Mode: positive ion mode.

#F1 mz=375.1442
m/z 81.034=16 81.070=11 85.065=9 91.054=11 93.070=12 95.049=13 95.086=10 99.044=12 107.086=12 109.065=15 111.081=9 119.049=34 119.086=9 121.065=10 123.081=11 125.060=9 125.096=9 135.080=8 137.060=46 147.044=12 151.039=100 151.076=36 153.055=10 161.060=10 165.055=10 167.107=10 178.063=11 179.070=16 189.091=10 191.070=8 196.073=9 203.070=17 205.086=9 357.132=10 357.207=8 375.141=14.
Composition C20H23O7+; not identified further. Observed at 146 s.
Peaks:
  81.034 = C5H5O+
  81.070 = C6H9+
  85.065 = C5H9O+
  91.054 = C7H7+
  93.070 = C7H9+
  95.049 = C6H7O+
  95.086 = C7H11+
  99.044 = C5H7O2+
  107.086 = C8H11+
  109.065 = C7H9O+
  111.081 = C7H11O+
  119.049 = C8H7O+
  119.086 = C9H11+
  121.065 = C8H9O+
  123.081 = C8H11O+
  125.060 = C7H9O2+
  125.096 = C8H13O+
  135.080 = C9H11O+
  137.060 = C8H9O2+
  147.044 = C9H7O2+
  151.039 = C8H7O3+
  151.076 = C9H11O2+
  153.055 = C8H9O3+
  161.060 = C10H9O2+
  165.055 = C9H9O3+
  167.107 = C10H15O2+
  178.063 = C10H10O3+•
  179.070 = C10H11O3+
  189.091 = C12H13O2+
  191.070 = C11H11O3+
  203.070 = C12H11O3+
  205.086 = C12H13O3+
  357.132 = C20H21O6+
  375.141 = C20H23O7+ precursor

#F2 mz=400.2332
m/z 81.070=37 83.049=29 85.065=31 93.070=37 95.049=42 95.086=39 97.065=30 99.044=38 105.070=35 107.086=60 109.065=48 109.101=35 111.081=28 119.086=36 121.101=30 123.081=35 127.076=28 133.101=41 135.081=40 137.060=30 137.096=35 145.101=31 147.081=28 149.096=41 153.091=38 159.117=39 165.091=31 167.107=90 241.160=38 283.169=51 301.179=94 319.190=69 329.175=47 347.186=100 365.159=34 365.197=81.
Ion C20H34NO7+, likely [M+NH4]+ of C20H30O7; structure open. Observed at 150 s.
Peaks:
  81.070 = C6H9+
  83.049 = C5H7O+
  85.065 = C5H9O+
  93.070 = C7H9+
  95.049 = C6H7O+
  95.086 = C7H11+
  97.065 = C6H9O+
  99.044 = C5H7O2+
  105.070 = C8H9+
  107.086 = C8H11+
  109.065 = C7H9O+
  109.101 = C8H13+
  111.081 = C7H11O+
  119.086 = C9H11+
  123.081 = C8H11O+
  127.076 = C7H11O2+
  135.081 = C9H11O+
  137.060 = C8H9O2+
  137.096 = C9H13O+
  147.081 = C10H11O+
  153.091 = C9H13O2+
  165.091 = C10H13O2+
  167.107 = C10H15O2+
  241.160 = C17H21O+
  283.169 = C19H23O2+
  301.179 = C19H25O3+
  319.190 = C19H27O4+
  329.175 = C20H25O4+
  347.186 = C20H27O5+
  365.197 = C20H29O6+

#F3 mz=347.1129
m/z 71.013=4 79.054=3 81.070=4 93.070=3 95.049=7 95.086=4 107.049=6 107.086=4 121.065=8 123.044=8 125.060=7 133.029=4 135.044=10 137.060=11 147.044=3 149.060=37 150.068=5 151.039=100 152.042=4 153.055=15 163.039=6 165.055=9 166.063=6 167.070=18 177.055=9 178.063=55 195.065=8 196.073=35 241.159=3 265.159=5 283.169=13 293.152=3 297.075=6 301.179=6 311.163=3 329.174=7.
Ion C18H19O7+, likely [M+H]+ of C18H18O7; structure open. Observed at 150 s.
Peaks:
  71.013 = C3H3O2+
  95.049 = C6H7O+
  107.049 = C7H7O+
  121.065 = C8H9O+
  123.044 = C7H7O2+
  125.060 = C7H9O2+
  133.029 = C8H5O2+
  135.044 = C8H7O2+
  137.060 = C8H9O2+
  149.060 = C9H9O2+
  151.039 = C8H7O3+
  153.055 = C8H9O3+
  163.039 = C9H7O3+
  165.055 = C9H9O3+
  167.070 = C9H11O3+
  177.055 = C10H9O3+
  178.063 = C10H10O3+•
  195.065 = C10H11O4+
  196.073 = C10H12O4+•
  297.075 = C17H13O5+
Structure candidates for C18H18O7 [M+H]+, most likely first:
  COc1cc(C(=O)C(CO)Oc2ccc(C=O)cc2OC)ccc1O (in silico), p=0.16
  something else, p=0.84

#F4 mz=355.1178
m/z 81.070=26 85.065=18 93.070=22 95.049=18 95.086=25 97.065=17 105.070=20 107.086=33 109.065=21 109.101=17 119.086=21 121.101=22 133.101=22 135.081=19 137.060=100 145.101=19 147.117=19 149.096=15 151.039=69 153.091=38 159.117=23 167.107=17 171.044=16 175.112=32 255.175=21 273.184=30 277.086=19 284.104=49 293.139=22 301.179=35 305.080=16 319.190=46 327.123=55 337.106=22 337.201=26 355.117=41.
Tentative composition C20H19O6+. Observed at 153 s.
Peaks:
  81.070 = C6H9+
  85.065 = C5H9O+
  93.070 = C7H9+
  95.049 = C6H7O+
  95.086 = C7H11+
  97.065 = C6H9O+
  105.070 = C8H9+
  107.086 = C8H11+
  109.065 = C7H9O+
  109.101 = C8H13+
  119.086 = C9H11+
  135.081 = C9H11O+
  137.060 = C8H9O2+
  151.039 = C8H7O3+
  153.091 = C9H13O2+
  171.044 = C11H7O2+
  175.112 = C12H15O+
  277.086 = C18H13O3+
  284.104 = C17H16O4+•
  305.080 = C19H13O4+
  327.123 = C19H19O5+
  337.106 = C20H17O5+
  355.117 = C20H19O6+ precursor

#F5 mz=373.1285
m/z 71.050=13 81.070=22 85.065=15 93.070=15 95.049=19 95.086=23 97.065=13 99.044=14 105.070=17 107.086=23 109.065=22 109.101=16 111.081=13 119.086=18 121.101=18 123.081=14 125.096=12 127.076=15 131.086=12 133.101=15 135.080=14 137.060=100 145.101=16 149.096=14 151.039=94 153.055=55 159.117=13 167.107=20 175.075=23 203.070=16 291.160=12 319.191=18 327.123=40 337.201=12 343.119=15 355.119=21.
Tentative composition C20H21O7+. Observed at 153 s.
Peaks:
  71.050 = C4H7O+
  81.070 = C6H9+
  85.065 = C5H9O+
  93.070 = C7H9+
  95.049 = C6H7O+
  95.086 = C7H11+
  97.065 = C6H9O+
  99.044 = C5H7O2+
  105.070 = C8H9+
  107.086 = C8H11+
  109.065 = C7H9O+
  109.101 = C8H13+
  111.081 = C7H11O+
  119.086 = C9H11+
  123.081 = C8H11O+
  125.096 = C8H13O+
  127.076 = C7H11O2+
  135.080 = C9H11O+
  137.060 = C8H9O2+
  151.039 = C8H7O3+
  153.055 = C8H9O3+
  167.107 = C10H15O2+
  175.075 = C11H11O2+
  203.070 = C12H11O3+
  327.123 = C19H19O5+
  343.119 = C19H19O6+
  355.119 = C20H19O6+

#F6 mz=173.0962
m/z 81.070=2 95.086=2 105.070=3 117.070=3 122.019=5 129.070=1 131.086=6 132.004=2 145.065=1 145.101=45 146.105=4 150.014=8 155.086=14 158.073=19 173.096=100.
Composition C12H13O+; not identified further. Observed at 153 s.
Peaks:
  105.070 = C8H9+
  117.070 = C9H9+
  155.086 = C12H11+
  158.073 = C11H10O+•
  173.096 = C12H13O+ precursor

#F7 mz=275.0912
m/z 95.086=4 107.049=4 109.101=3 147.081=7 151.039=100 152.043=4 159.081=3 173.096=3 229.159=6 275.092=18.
Ion C15H15O5+, likely [M+H]+ of C15H14O5; structure open. Observed at 155 s.
Peaks:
  147.081 = C10H11O+
  151.039 = C8H7O3+
  275.092 = C15H15O5+ precursor

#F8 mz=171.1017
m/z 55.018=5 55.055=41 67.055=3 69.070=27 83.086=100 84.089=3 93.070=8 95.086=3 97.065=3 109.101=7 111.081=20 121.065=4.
Level 3: related to the [M+H-H2O]+ ion of Suberic acid, O=C(O)CCCCCCC(=O)O, with +CH2 (+14.0157 Da). That gives C9H15O3+. Most simply one more CH2 (methylated form or homolog), position undetermined. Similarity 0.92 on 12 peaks. Observed at 156 s.
Peaks:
  55.018 = C3H3O+
  55.055 = C4H7+
  67.055 = C5H7+
  69.070 = C5H9+
  83.086 = C6H11+
  93.070 = C7H9+
  95.086 = C7H11+
  97.065 = C6H9O+
  109.101 = C8H13+
  111.081 = C7H11O+
  121.065 = C8H9O+

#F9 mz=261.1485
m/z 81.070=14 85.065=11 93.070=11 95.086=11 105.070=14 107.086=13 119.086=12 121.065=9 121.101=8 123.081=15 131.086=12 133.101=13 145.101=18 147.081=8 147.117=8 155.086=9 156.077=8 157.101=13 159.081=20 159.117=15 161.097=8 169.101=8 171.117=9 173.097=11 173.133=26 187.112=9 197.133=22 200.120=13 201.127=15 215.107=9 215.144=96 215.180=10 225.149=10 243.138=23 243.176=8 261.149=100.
Composition C16H21O3+; not identified further. Observed at 156 s.
Peaks:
  81.070 = C6H9+
  85.065 = C5H9O+
  93.070 = C7H9+
  95.086 = C7H11+
  105.070 = C8H9+
  107.086 = C8H11+
  119.086 = C9H11+
  121.065 = C8H9O+
  123.081 = C8H11O+
  147.081 = C10H11O+
  155.086 = C12H11+
  157.101 = C12H13+
  159.081 = C11H11O+
  161.097 = C11H13O+
  169.101 = C13H13+
  171.117 = C13H15+
  173.097 = C12H13O+
  187.112 = C13H15O+
  197.133 = C15H17+
  200.120 = C14H16O+•
  201.127 = C14H17O+
  215.107 = C14H15O2+
  215.144 = C15H19O+
  243.138 = C16H19O2+
  261.149 = C16H21O3+ precursor

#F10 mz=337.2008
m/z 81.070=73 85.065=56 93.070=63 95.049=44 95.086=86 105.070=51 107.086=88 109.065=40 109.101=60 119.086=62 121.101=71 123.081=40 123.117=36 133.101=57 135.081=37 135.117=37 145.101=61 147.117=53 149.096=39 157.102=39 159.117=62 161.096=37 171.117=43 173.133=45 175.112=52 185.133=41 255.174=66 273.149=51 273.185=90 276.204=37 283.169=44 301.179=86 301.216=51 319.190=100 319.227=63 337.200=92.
Ion C19H29O5+, likely [M+H]+ of C19H28O5; structure open. Observed at 164 s.
Peaks:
  81.070 = C6H9+
  85.065 = C5H9O+
  93.070 = C7H9+
  95.049 = C6H7O+
  95.086 = C7H11+
  105.070 = C8H9+
  107.086 = C8H11+
  109.065 = C7H9O+
  109.101 = C8H13+
  119.086 = C9H11+
  123.081 = C8H11O+
  135.081 = C9H11O+
  157.102 = C12H13+
  161.096 = C11H13O+
  171.117 = C13H15+
  175.112 = C12H15O+
  185.133 = C14H17+
  255.174 = C18H23O+
  273.149 = C17H21O3+
  273.185 = C18H25O2+
  283.169 = C19H23O2+
  301.179 = C19H25O3+
  319.190 = C19H27O4+
  337.200 = C19H29O5+ precursor

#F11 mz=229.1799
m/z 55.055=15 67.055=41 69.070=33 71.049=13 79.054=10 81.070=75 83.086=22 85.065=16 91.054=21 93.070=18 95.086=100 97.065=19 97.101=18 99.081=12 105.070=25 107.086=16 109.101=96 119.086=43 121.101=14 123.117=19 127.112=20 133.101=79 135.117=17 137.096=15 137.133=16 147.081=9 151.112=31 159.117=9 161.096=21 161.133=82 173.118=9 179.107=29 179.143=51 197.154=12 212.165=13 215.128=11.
Ion C13H25O3+, likely [M+H]+ of C13H24O3; structure open. Observed at 167 s.
Peaks:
  55.055 = C4H7+
  67.055 = C5H7+
  69.070 = C5H9+
  71.049 = C4H7O+
  79.054 = C6H7+
  81.070 = C6H9+
  83.086 = C6H11+
  85.065 = C5H9O+
  91.054 = C7H7+
  93.070 = C7H9+
  95.086 = C7H11+
  97.065 = C6H9O+
  97.101 = C7H13+
  99.081 = C6H11O+
  105.070 = C8H9+
  107.086 = C8H11+
  109.101 = C8H13+
  119.086 = C9H11+
  127.112 = C8H15O+
  137.133 = C10H17+
  151.112 = C10H15O+
  161.133 = C12H17+
  179.143 = C12H19O+
  197.154 = C12H21O2+

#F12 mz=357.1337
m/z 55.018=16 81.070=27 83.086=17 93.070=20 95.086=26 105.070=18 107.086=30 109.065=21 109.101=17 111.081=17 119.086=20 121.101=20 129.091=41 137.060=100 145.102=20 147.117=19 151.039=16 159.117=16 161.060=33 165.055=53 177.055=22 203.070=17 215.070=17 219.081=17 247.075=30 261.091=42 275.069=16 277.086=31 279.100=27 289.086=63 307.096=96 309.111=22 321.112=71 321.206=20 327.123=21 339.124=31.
Composition C20H21O6+; not identified further. Observed at 168 s.
Peaks:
  55.018 = C3H3O+
  81.070 = C6H9+
  83.086 = C6H11+
  93.070 = C7H9+
  95.086 = C7H11+
  105.070 = C8H9+
  107.086 = C8H11+
  109.065 = C7H9O+
  109.101 = C8H13+
  111.081 = C7H11O+
  119.086 = C9H11+
  129.091 = C7H13O2+
  137.060 = C8H9O2+
  151.039 = C8H7O3+
  161.060 = C10H9O2+
  165.055 = C9H9O3+
  177.055 = C10H9O3+
  203.070 = C12H11O3+
  215.070 = C13H11O3+
  219.081 = C16H11O+
  247.075 = C17H11O2+
  261.091 = C18H13O2+
  275.069 = C18H11O3+
  277.086 = C18H13O3+
  289.086 = C19H13O3+
  307.096 = C19H15O4+
  321.112 = C20H17O4+
  327.123 = C19H19O5+
  339.124 = C20H19O5+

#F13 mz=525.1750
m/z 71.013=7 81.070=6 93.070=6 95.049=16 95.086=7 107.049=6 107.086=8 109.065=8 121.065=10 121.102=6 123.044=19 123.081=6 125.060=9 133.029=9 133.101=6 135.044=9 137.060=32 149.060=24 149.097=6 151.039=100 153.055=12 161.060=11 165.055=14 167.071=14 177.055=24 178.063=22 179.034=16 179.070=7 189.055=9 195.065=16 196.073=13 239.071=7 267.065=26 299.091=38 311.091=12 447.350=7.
Composition C28H29O10+; not identified further. Observed at 169 s.
Peaks:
  71.013 = C3H3O2+
  81.070 = C6H9+
  93.070 = C7H9+
  95.049 = C6H7O+
  95.086 = C7H11+
  107.049 = C7H7O+
  107.086 = C8H11+
  109.065 = C7H9O+
  121.065 = C8H9O+
  123.044 = C7H7O2+
  123.081 = C8H11O+
  125.060 = C7H9O2+
  133.029 = C8H5O2+
  135.044 = C8H7O2+
  137.060 = C8H9O2+
  149.060 = C9H9O2+
  151.039 = C8H7O3+
  153.055 = C8H9O3+
  161.060 = C10H9O2+
  165.055 = C9H9O3+
  167.071 = C9H11O3+
  177.055 = C10H9O3+
  178.063 = C10H10O3+•
  179.034 = C9H7O4+
  179.070 = C10H11O3+
  189.055 = C11H9O3+
  195.065 = C10H11O4+
  196.073 = C10H12O4+•
  239.071 = C15H11O3+
  267.065 = C16H11O4+
  299.091 = C17H15O5+
  311.091 = C18H15O5+

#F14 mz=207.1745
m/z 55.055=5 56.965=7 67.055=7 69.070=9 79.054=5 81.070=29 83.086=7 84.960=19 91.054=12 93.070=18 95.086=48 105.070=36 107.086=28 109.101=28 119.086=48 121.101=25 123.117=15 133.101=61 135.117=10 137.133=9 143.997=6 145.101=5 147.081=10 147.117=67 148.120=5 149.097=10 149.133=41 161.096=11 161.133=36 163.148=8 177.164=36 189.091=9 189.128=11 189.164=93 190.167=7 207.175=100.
Composition C14H23O+; not identified further. Observed at 170 s.
Peaks:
  55.055 = C4H7+
  67.055 = C5H7+
  69.070 = C5H9+
  79.054 = C6H7+
  81.070 = C6H9+
  83.086 = C6H11+
  91.054 = C7H7+
  93.070 = C7H9+
  95.086 = C7H11+
  105.070 = C8H9+
  107.086 = C8H11+
  109.101 = C8H13+
  119.086 = C9H11+
  137.133 = C10H17+
  149.133 = C11H17+
  161.133 = C12H17+
  163.148 = C12H19+
  177.164 = C13H21+
  189.164 = C14H21+
  207.175 = C14H23O+ precursor

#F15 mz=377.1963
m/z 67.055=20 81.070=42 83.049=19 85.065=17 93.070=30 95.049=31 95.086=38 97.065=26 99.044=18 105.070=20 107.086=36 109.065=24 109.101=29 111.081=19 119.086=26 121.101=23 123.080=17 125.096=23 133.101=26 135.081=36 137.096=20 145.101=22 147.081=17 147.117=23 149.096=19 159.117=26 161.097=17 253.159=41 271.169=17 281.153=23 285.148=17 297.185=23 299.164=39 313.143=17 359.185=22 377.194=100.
Composition C21H29O6+; not identified further. Observed at 171 s.
Peaks:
  67.055 = C5H7+
  81.070 = C6H9+
  83.049 = C5H7O+
  85.065 = C5H9O+
  93.070 = C7H9+
  95.049 = C6H7O+
  95.086 = C7H11+
  97.065 = C6H9O+
  99.044 = C5H7O2+
  105.070 = C8H9+
  107.086 = C8H11+
  109.065 = C7H9O+
  109.101 = C8H13+
  111.081 = C7H11O+
  119.086 = C9H11+
  123.080 = C8H11O+
  125.096 = C8H13O+
  135.081 = C9H11O+
  137.096 = C9H13O+
  147.081 = C10H11O+
  161.097 = C11H13O+
  253.159 = C18H21O+
  271.169 = C18H23O2+
  281.153 = C19H21O2+
  285.148 = C18H21O3+
  297.185 = C20H25O2+
  299.164 = C19H23O3+
  313.143 = C19H21O4+
  359.185 = C21H27O5+
  377.194 = C21H29O6+ precursor

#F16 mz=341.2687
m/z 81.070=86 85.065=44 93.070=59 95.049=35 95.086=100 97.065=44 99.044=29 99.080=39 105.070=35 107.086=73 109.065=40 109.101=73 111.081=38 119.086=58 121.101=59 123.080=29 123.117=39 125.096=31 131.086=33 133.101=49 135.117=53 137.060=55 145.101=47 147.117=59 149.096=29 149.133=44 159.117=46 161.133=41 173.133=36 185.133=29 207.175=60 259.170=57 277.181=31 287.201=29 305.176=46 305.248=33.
Ion C20H37O4+, likely [M+H]+ of C20H36O4; structure open. Observed at 171 s.
Peaks:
  81.070 = C6H9+
  85.065 = C5H9O+
  93.070 = C7H9+
  95.049 = C6H7O+
  95.086 = C7H11+
  97.065 = C6H9O+
  99.044 = C5H7O2+
  99.080 = C6H11O+
  105.070 = C8H9+
  107.086 = C8H11+
  109.065 = C7H9O+
  109.101 = C8H13+
  111.081 = C7H11O+
  119.086 = C9H11+
  123.080 = C8H11O+
  125.096 = C8H13O+
  137.060 = C8H9O2+
  149.133 = C11H17+
  161.133 = C12H17+
  185.133 = C14H17+
  207.175 = C14H23O+
  305.248 = C20H33O2+

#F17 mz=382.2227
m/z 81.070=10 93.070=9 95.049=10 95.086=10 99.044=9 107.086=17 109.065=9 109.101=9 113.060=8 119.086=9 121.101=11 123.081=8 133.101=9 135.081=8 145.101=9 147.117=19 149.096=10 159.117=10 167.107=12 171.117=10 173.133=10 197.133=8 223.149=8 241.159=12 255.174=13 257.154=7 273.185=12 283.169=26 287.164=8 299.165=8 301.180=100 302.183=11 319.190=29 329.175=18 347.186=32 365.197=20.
Ion C20H32NO6+, likely [M+NH4]+ of C20H28O6; structure open. Observed at 173 s.
Peaks:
  81.070 = C6H9+
  93.070 = C7H9+
  95.049 = C6H7O+
  95.086 = C7H11+
  99.044 = C5H7O2+
  107.086 = C8H11+
  109.065 = C7H9O+
  109.101 = C8H13+
  113.060 = C6H9O2+
  119.086 = C9H11+
  123.081 = C8H11O+
  135.081 = C9H11O+
  167.107 = C10H15O2+
  171.117 = C13H15+
  197.133 = C15H17+
  223.149 = C17H19+
  241.159 = C17H21O+
  255.174 = C18H23O+
  257.154 = C17H21O2+
  273.185 = C18H25O2+
  283.169 = C19H23O2+
  287.164 = C18H23O3+
  299.165 = C19H23O3+
  301.180 = C19H25O3+
  319.190 = C19H27O4+
  329.175 = C20H25O4+
  347.186 = C20H27O5+
  365.197 = C20H29O6+

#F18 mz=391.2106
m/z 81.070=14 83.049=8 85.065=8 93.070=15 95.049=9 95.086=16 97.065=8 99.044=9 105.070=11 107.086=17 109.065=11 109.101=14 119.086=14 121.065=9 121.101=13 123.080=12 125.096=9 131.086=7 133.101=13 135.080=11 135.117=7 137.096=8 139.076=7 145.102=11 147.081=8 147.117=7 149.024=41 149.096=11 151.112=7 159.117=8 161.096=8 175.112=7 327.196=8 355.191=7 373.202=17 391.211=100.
Tentative composition C22H31O6+. Observed at 173 s.
Peaks:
  81.070 = C6H9+
  83.049 = C5H7O+
  85.065 = C5H9O+
  93.070 = C7H9+
  95.049 = C6H7O+
  95.086 = C7H11+
  97.065 = C6H9O+
  99.044 = C5H7O2+
  105.070 = C8H9+
  107.086 = C8H11+
  109.065 = C7H9O+
  109.101 = C8H13+
  119.086 = C9H11+
  121.065 = C8H9O+
  123.080 = C8H11O+
  125.096 = C8H13O+
  135.080 = C9H11O+
  137.096 = C9H13O+
  139.076 = C8H11O2+
  147.081 = C10H11O+
  149.024 = C8H5O3+
  151.112 = C10H15O+
  161.096 = C11H13O+
  175.112 = C12H15O+
  327.196 = C21H27O3+
  355.191 = C22H27O4+
  373.202 = C22H29O5+
  391.211 = C22H31O6+ precursor

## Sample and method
Source given for the study: environmental samples
MS platform: Q Exactive
Preparation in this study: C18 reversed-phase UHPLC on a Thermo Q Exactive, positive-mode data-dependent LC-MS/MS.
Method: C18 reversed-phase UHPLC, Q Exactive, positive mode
Title: EMP 500 Metabolomics
Accession: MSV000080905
